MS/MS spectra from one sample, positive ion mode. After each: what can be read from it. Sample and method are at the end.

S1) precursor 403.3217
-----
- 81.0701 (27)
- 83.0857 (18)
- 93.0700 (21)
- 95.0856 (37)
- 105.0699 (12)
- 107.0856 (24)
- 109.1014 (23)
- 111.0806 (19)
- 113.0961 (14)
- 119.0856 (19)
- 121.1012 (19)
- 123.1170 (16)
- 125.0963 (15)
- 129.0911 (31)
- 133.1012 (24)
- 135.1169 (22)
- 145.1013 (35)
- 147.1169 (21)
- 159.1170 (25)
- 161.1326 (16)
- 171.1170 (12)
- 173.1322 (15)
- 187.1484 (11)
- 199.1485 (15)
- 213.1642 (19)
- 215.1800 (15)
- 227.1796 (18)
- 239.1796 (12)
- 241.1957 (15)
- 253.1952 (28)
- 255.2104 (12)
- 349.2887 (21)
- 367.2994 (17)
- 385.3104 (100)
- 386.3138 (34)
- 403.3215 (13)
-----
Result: Composition C26H43O3+; not identified further. Likely class: Steroids and steroid derivatives. Observed at 3.2 min.
Fragment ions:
81.0701 C6H9+
83.0857 C6H11+
93.0700 C7H9+
95.0856 C7H11+
105.0699 C8H9+
107.0856 C8H11+
109.1014 C8H13+
111.0806 C7H11O+
113.0961 C7H13O+
119.0856 C9H11+
121.1012 C9H13+
123.1170 C9H15+
125.0963 C8H13O+
129.0911 C7H13O2+
133.1012 C10H13+
135.1169 C10H15+
145.1013 C11H13+
147.1169 C11H15+
159.1170 C12H15+
161.1326 C12H17+
171.1170 C13H15+
173.1322 C13H17+
187.1484 C14H19+
199.1485 C15H19+
213.1642 C16H21+
215.1800 C16H23+
227.1796 C17H23+
241.1957 C18H25+
255.2104 C19H27+
349.2887 C26H37+
367.2994 C26H39O+
385.3104 C26H41O2+
403.3215 precursor

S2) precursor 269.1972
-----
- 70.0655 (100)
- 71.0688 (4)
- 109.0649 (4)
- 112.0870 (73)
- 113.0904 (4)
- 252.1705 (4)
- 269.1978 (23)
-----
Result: Ion formula probably C13H25N4O2+. Observed at 1.9 min.
Fragment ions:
70.0655 C4H8N+
112.0870 C5H10N3+
269.1978 precursor

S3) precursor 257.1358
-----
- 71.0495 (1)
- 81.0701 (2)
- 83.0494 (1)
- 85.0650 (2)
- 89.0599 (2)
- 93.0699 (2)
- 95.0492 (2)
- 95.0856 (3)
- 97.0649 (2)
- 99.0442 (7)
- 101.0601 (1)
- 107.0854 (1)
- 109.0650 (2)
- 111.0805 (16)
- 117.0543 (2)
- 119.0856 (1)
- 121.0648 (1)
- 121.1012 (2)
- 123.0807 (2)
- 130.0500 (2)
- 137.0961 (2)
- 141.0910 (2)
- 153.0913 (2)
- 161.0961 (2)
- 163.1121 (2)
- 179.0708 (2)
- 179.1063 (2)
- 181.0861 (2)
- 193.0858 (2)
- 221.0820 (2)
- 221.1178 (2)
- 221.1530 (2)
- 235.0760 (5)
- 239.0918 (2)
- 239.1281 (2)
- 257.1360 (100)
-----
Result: C11H22NaO5+; most likely C11H22O5 as [M+Na]+. No structure assigned. Another ion of the same compound would help confirm this. Observed at 2.0 min.
Fragment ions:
71.0495 C4H7O+
81.0701 C6H9+
83.0494 C5H7O+
85.0650 C5H9O+
89.0599 C4H9O2+
93.0699 C7H9+
95.0492 C6H7O+
95.0856 C7H11+
97.0649 C6H9O+
99.0442 C5H7O2+
101.0601 C5H9O2+
107.0854 C8H11+
109.0650 C7H9O+
111.0805 C7H11O+
117.0543 C5H9O3+
119.0856 C9H11+
121.0648 C8H9O+
121.1012 C9H13+
123.0807 C8H11O+
137.0961 C9H13O+
141.0910 C8H13O2+
153.0913 C9H13O2+
161.0961 C11H13O+
163.1121 C11H15O+
179.1063 C11H15O2+
257.1360 precursor

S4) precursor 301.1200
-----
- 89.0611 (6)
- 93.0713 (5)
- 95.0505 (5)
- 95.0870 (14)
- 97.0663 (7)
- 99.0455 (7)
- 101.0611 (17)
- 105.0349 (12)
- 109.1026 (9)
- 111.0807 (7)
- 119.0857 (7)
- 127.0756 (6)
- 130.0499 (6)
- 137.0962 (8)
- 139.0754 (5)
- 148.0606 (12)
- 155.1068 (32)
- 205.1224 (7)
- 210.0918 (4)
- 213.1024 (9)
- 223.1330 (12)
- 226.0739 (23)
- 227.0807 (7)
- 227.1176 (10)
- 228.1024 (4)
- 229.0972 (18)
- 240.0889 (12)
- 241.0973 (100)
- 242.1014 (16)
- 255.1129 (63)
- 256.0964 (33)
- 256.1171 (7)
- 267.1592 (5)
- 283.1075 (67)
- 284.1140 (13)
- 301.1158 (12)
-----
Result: Composition C16H17N2O4+; not identified further. Observed at 2.5 min.
Fragment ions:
111.0807 C7H11O+
119.0857 C9H11+
127.0756 C7H11O2+
130.0499 C5H8NO3+
137.0962 C9H13O+
139.0754 C8H11O2+
148.0606 C5H10NO4+
205.1224 C13H17O2+
210.0918 C14H12NO+
213.1024 C13H13N2O+
226.0739 C13H10N2O2+•
227.0807 C13H11N2O2+
227.1176 C14H15N2O+
228.1024 C14H14NO2+
229.0972 C13H13N2O2+
240.0889 C14H12N2O2+•
241.0973 C14H13N2O2+
255.1129 C15H15N2O2+
256.0964 C15H14NO3+
283.1075 C16H15N2O3+
301.1158 precursor
Possible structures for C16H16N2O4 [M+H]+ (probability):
C=CC1=C(C)C(=CC2=NC(=O)C(CCC(=O)O)=C2C)NC1=O 0.08
C=CC1=C(C)C(=O)NC1=CC1=C(C)C(=CCC(=O)O)C(=O)N1 (in silico) 0.06
CCc1cc(=O)n(C)c2c1C(=O)C1=C(NC(O)C=C1C)C2=O 0.03
not listed 0.83

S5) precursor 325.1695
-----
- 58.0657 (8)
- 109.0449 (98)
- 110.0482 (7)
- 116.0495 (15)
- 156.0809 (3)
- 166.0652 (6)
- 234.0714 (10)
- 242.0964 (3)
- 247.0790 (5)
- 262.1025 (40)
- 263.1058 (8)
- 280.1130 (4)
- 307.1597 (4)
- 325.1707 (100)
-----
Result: [M+H]+, C20H21FN2O, CN(C)CCCC1(c2ccc(F)cc2)OCc2cc(C#N)ccc21, Citalopram [level 2]. Compound class: Benzenoids > Benzene and substituted derivatives. Observed at 2.6 min.
Fragment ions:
58.0657 C3H8N+ dimethyliminium
109.0449 C7H6F+ fluorobenzyl
116.0495 C8H6N+
156.0809 C11H10N+
166.0652 C12H8N+
242.0964 C15H13FNO+
262.1025 C18H13FN+
280.1130 C18H15FNO+
307.1597 C20H20FN2+
325.1707 precursor

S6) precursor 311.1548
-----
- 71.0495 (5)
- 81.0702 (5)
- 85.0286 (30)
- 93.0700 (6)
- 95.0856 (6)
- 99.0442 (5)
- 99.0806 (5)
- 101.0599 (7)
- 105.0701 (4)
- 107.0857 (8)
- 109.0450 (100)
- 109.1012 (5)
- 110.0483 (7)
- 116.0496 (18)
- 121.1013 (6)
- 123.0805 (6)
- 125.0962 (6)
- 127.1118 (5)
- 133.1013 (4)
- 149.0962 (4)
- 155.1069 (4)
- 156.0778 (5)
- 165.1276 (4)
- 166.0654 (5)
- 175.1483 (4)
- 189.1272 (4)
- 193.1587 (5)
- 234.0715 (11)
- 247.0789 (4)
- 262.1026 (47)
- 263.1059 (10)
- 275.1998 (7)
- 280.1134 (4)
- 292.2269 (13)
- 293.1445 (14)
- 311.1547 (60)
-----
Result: Composition C19H20FN2O+; not identified further. Likely class: Benzene and substituted derivatives. Observed at 2.6 min.
Fragment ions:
71.0495 C4H7O+
81.0702 C6H9+
93.0700 C7H9+
95.0856 C7H11+
99.0806 C6H11O+
105.0701 C8H9+
107.0857 C8H11+
109.0450 C7H6F+
109.1012 C8H13+
116.0496 C8H6N+
121.1013 C9H13+
123.0805 C8H11O+
125.0962 C8H13O+
127.1118 C8H15O+
149.0962 C10H13O+
165.1276 C11H17O+
166.0654 C12H8N+
234.0715 C16H9FN+
262.1026 C18H13FN+
293.1445 C19H18FN2+
311.1547 precursor

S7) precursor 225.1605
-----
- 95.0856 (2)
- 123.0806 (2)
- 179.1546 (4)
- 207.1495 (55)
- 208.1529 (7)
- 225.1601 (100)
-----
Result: C12H21N2O2+; most likely C12H20N2O2 as [M+H]+. No structure assigned. Observed at 1.8 min.
Fragment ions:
95.0856 C7H11+
179.1546 C11H19N2+
207.1495 C12H19N2O+
225.1601 precursor
Possible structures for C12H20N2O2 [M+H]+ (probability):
8-(1-methylimidazol-2-yl)octanoic acid, Cn1ccnc1CCCCCCCC(=O)O 0.16
not listed 0.84

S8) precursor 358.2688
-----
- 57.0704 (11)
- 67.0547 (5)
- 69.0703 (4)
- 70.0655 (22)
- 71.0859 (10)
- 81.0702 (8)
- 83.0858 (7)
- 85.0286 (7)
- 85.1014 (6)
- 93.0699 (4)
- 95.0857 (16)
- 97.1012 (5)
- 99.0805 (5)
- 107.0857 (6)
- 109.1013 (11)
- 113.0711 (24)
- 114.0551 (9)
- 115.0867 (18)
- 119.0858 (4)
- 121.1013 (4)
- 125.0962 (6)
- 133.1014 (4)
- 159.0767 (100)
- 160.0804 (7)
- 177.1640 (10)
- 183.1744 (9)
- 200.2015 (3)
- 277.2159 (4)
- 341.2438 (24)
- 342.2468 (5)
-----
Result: Tentative: Citrulline-C12:0 (C18H35N3O4, [M+H]+), CCCCCCCCCCCC(=O)NC(CCCNC(N)=O)C(=O)O, or a close isomer. Chain, branch and double-bond positions are not determined. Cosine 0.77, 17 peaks. Observed at 3.5 min.
Fragment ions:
81.0702 C6H9+
83.0858 C6H11+
85.1014 C6H13+
93.0699 C7H9+
95.0857 C7H11+
97.1012 C7H13+
99.0805 C6H11O+
107.0857 C8H11+
109.1013 C8H13+
113.0711 C5H9N2O+
114.0551 C5H8NO2+
115.0867 C5H11N2O+
121.1013 C9H13+
125.0962 C8H13O+
159.0767 C6H11N2O3+
183.1744 C12H23O+
200.2015 C12H26NO+
341.2438 C18H33N2O4+

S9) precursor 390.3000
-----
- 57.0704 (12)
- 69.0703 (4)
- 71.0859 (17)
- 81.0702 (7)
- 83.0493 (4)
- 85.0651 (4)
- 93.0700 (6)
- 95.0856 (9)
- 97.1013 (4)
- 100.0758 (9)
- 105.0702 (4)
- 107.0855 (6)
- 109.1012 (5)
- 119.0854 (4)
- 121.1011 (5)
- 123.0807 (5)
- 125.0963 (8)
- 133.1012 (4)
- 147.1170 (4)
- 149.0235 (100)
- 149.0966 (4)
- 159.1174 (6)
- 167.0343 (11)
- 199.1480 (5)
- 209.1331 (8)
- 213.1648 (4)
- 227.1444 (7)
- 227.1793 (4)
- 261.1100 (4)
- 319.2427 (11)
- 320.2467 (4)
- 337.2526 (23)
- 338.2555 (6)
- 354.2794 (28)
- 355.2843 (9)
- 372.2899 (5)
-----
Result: Composition C24H40NO3+; not identified further. Likely class: Steroids and steroid derivatives. Observed at 3.0 min.
Fragment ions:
57.0704 C4H9+
71.0859 C5H11+
81.0702 C6H9+
83.0493 C5H7O+
93.0700 C7H9+
95.0856 C7H11+
97.1013 C7H13+
100.0758 C5H10NO+
107.0855 C8H11+
109.1012 C8H13+
119.0854 C9H11+
121.1011 C9H13+
123.0807 C8H11O+
125.0963 C8H13O+
133.1012 C10H13+
149.0235 C8H5O3+
159.1174 C12H15+
199.1480 C15H19+
209.1331 C16H17+
213.1648 C16H21+
319.2427 C24H31+
337.2526 C24H33O+
354.2794 C24H36NO+
372.2899 C24H38NO2+

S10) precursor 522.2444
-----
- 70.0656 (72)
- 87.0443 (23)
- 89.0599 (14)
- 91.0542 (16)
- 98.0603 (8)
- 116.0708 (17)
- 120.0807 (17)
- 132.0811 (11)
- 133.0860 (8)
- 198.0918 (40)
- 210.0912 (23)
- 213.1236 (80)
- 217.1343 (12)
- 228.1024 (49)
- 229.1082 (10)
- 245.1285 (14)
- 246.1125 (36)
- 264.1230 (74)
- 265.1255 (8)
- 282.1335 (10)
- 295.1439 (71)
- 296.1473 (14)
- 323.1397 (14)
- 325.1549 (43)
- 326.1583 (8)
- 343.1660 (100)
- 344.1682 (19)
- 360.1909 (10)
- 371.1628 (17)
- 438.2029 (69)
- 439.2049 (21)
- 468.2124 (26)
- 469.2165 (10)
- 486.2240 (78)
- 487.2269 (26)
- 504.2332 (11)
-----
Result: C25H36N3O9+; most likely C25H35N3O9 as [M+H]+. No structure assigned. Likely class: Carboxylic acids and derivatives. Observed at 1.9 min.
Fragment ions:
70.0656 C4H8N+
87.0443 C4H7O2+
89.0599 C4H9O2+
91.0542 C7H7+
98.0603 C5H8NO+
116.0708 C5H10NO2+
120.0807 C8H10N+
132.0811 C9H10N+
133.0860 C6H13O3+
198.0918 C13H12NO+
210.0912 C14H12NO+
213.1236 C10H17N2O3+
217.1343 C13H17N2O+
228.1024 C14H14NO2+
245.1285 C14H17N2O2+
246.1125 C14H16NO3+
264.1230 C14H18NO4+
282.1335 C14H20NO5+
295.1439 C18H19N2O2+
325.1549 C19H21N2O3+
343.1660 C19H23N2O4+
360.1909 C19H26N3O4+
438.2029 C24H28N3O5+
468.2124 C25H30N3O6+
486.2240 C25H32N3O7+
504.2332 C25H34N3O8+
Possible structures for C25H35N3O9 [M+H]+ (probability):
O=C(CNC(Cc1ccccc1)C(=O)N1CCCC1C(=O)N1CCCC1C(=O)O)C(O)C(O)C(O)CO (in silico) 0.14
O=C(O)C1CCCN1C(=O)C1CCCN1C(=O)C(Cc1ccccc1)NCC1(O)OC(CO)C(O)C1O (in silico) 0.04
not listed 0.82

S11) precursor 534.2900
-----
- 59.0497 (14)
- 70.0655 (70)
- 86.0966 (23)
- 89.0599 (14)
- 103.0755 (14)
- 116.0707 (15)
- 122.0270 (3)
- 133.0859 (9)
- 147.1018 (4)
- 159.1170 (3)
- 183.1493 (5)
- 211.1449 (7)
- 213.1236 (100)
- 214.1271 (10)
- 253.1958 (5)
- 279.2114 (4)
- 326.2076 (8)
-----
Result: C26H40N5O7+; most likely C26H39N5O7 as [M+H]+. No structure assigned. Observed at 2.2 min.
Fragment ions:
59.0497 C3H7O+
70.0655 C4H8N+
86.0966 C5H12N+
103.0755 C5H11O2+
116.0707 C5H10NO2+
147.1018 C7H15O3+
183.1493 C10H19N2O+
211.1449 C11H19N2O2+
213.1236 C10H17N2O3+
253.1958 C19H25+
326.2076 C16H28N3O4+

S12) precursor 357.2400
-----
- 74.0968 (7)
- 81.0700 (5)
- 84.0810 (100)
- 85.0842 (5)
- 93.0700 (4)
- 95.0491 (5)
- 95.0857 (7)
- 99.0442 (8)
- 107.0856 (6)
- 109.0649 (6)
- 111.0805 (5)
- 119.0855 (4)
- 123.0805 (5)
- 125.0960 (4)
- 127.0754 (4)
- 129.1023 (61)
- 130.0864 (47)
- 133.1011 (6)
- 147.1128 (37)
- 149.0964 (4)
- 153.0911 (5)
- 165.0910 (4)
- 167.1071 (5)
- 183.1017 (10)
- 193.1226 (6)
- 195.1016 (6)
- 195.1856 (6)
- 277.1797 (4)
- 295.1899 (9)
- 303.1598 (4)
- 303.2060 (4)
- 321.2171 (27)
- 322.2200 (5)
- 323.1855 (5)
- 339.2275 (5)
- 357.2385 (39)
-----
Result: Level 3: related to FA 12:2 amide of lysine, with +O2 (+31.9898 Da). That gives C18H32N2O5 ([M+H]+). Treat the relationship as a lead only. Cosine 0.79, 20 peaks. Observed at 2.6 min.
Fragment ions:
81.0700 C6H9+
84.0810 C5H10N+
93.0700 C7H9+
95.0491 C6H7O+
95.0857 C7H11+
99.0442 C5H7O2+
107.0856 C8H11+
119.0855 C9H11+
127.0754 C7H11O2+
129.1023 C6H13N2O+
130.0864 C6H12NO2+
133.1011 C10H13+
147.1128 C6H15N2O2+
153.0911 C9H13O2+
165.0910 C10H13O2+
167.1071 C10H15O2+
193.1226 C12H17O2+
321.2171 C18H29N2O3+
339.2275 C18H31N2O4+
357.2385 precursor

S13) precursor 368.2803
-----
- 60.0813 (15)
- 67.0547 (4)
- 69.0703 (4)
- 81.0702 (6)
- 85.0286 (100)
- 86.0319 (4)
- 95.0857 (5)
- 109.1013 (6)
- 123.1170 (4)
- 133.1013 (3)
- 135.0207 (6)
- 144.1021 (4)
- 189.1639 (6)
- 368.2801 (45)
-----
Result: Composition C21H38NO4+; not identified further. Likely class: Fatty Acyls. Observed at 3.5 min.
Fragment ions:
60.0813 C3H10N+
67.0547 C5H7+
69.0703 C5H9+
81.0702 C6H9+
85.0286 C4H5O2+
95.0857 C7H11+
109.1013 C8H13+
123.1170 C9H15+
189.1639 C14H21+
368.2801 precursor

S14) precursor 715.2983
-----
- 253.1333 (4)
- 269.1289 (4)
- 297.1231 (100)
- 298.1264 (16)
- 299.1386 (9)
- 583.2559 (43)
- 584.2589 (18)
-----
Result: C38H43N4O10+; most likely C38H42N4O10 as [M+H]+. No structure assigned. Likely class: Tetrapyrroles and derivatives. Observed at 3.1 min.
Fragment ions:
297.1231 C17H17N2O3+
299.1386 C17H19N2O3+
583.2559 C33H35N4O6+

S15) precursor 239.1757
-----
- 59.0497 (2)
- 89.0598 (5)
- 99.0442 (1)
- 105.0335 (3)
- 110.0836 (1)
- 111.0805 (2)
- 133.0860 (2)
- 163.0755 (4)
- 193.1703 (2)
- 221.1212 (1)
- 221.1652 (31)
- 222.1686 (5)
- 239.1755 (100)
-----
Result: Composition C13H23N2O2+; not identified further. Observed at 2.0 min.
Fragment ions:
59.0497 C3H7O+
105.0335 C7H5O+
111.0805 C7H11O+
193.1703 C12H21N2+
221.1652 C13H21N2O+
239.1755 precursor

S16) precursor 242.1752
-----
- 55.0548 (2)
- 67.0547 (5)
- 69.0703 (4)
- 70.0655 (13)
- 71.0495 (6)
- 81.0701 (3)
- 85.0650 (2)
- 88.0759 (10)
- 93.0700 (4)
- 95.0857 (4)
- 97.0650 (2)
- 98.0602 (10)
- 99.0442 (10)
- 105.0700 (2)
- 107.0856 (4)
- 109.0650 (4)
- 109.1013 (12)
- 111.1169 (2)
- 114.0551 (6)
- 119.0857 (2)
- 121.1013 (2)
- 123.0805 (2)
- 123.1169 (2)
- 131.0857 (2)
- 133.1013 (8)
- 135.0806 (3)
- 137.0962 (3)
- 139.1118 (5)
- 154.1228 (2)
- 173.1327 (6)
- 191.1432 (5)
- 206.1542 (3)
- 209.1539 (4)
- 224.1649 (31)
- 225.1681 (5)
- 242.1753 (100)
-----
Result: C13H24NO3+; most likely C13H23NO3 as [M+H]+. No structure assigned. Observed at 2.7 min.
Fragment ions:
55.0548 C4H7+
67.0547 C5H7+
69.0703 C5H9+
70.0655 C4H8N+
71.0495 C4H7O+
81.0701 C6H9+
85.0650 C5H9O+
88.0759 C4H10NO+
93.0700 C7H9+
95.0857 C7H11+
97.0650 C6H9O+
98.0602 C5H8NO+
99.0442 C5H7O2+
105.0700 C8H9+
107.0856 C8H11+
109.0650 C7H9O+
109.1013 C8H13+
111.1169 C8H15+
114.0551 C5H8NO2+
119.0857 C9H11+
121.1013 C9H13+
123.0805 C8H11O+
123.1169 C9H15+
131.0857 C10H11+
133.1013 C10H13+
137.0962 C9H13O+
139.1118 C9H15O+
154.1228 C9H16NO+
206.1542 C13H20NO+
224.1649 C13H22NO2+
242.1753 precursor

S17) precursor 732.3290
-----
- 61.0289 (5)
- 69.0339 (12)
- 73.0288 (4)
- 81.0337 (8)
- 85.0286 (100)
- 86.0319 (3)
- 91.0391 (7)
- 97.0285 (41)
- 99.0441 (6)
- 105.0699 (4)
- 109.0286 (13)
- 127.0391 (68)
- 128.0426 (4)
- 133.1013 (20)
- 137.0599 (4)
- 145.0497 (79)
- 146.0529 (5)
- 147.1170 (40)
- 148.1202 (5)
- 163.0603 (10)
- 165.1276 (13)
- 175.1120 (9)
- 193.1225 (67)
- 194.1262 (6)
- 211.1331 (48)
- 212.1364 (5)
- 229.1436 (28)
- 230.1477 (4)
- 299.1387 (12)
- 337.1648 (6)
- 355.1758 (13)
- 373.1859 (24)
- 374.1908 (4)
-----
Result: C30H54NO19+; most likely C30H50O19 as [M+NH4]+. No structure assigned. Observed at 2.7 min.
Fragment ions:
61.0289 C2H5O2+
69.0339 C4H5O+
81.0337 C5H5O+
85.0286 C4H5O2+
91.0391 C3H7O3+
97.0285 C5H5O2+
99.0441 C5H7O2+
105.0699 C8H9+
109.0286 C6H5O2+
127.0391 C6H7O3+
133.1013 C10H13+
137.0599 C8H9O2+
145.0497 C6H9O4+
147.1170 C11H15+
163.0603 C6H11O5+
165.1276 C11H17O+
175.1120 C12H15O+
193.1225 C12H17O2+
211.1331 C12H19O3+
229.1436 C12H21O4+
337.1648 C18H25O6+
355.1758 C18H27O7+
373.1859 C18H29O8+

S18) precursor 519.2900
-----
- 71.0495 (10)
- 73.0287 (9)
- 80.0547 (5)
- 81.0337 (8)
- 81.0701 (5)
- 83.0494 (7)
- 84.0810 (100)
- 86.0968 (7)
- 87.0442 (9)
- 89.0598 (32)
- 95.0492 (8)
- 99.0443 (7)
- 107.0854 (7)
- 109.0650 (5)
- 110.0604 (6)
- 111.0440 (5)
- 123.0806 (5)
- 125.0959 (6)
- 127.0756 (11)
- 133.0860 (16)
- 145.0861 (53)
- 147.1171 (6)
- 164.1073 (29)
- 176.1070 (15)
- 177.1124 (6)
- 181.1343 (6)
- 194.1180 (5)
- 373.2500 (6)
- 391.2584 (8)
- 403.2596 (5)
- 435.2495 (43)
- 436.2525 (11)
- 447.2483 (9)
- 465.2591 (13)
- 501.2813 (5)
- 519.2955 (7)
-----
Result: C24H43N2O10+; most likely C24H42N2O10 as [M+H]+. No structure assigned. Likely class: Carboxylic acids and derivatives. Observed at 2.6 min.
Fragment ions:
71.0495 C4H7O+
73.0287 C3H5O2+
81.0337 C5H5O+
81.0701 C6H9+
83.0494 C5H7O+
84.0810 C5H10N+
86.0968 C5H12N+
87.0442 C4H7O2+
89.0598 C4H9O2+
95.0492 C6H7O+
99.0443 C5H7O2+
107.0854 C8H11+
109.0650 C7H9O+
110.0604 C6H8NO+
111.0440 C6H7O2+
123.0806 C8H11O+
125.0959 C8H13O+
127.0756 C7H11O2+
133.0860 C6H13O3+
145.0861 C7H13O3+
147.1171 C11H15+
164.1073 C10H14NO+
176.1070 C11H14NO+
181.1343 C10H17N2O+
194.1180 C11H16NO2+
373.2500 C22H33N2O3+
391.2584 C22H35N2O4+
403.2596 C23H35N2O4+
435.2495 C23H35N2O6+
447.2483 C24H35N2O6+
465.2591 C24H37N2O7+
501.2813 C24H41N2O9+
519.2955 precursor

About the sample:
Sample origin: Homo sapiens
MS platform: Q Exactive
Run details: extract: ethanol-water (9:1); method: C18 reverse phase, positive ESI, Q Exactive; material: feces; time: day 6
Accession: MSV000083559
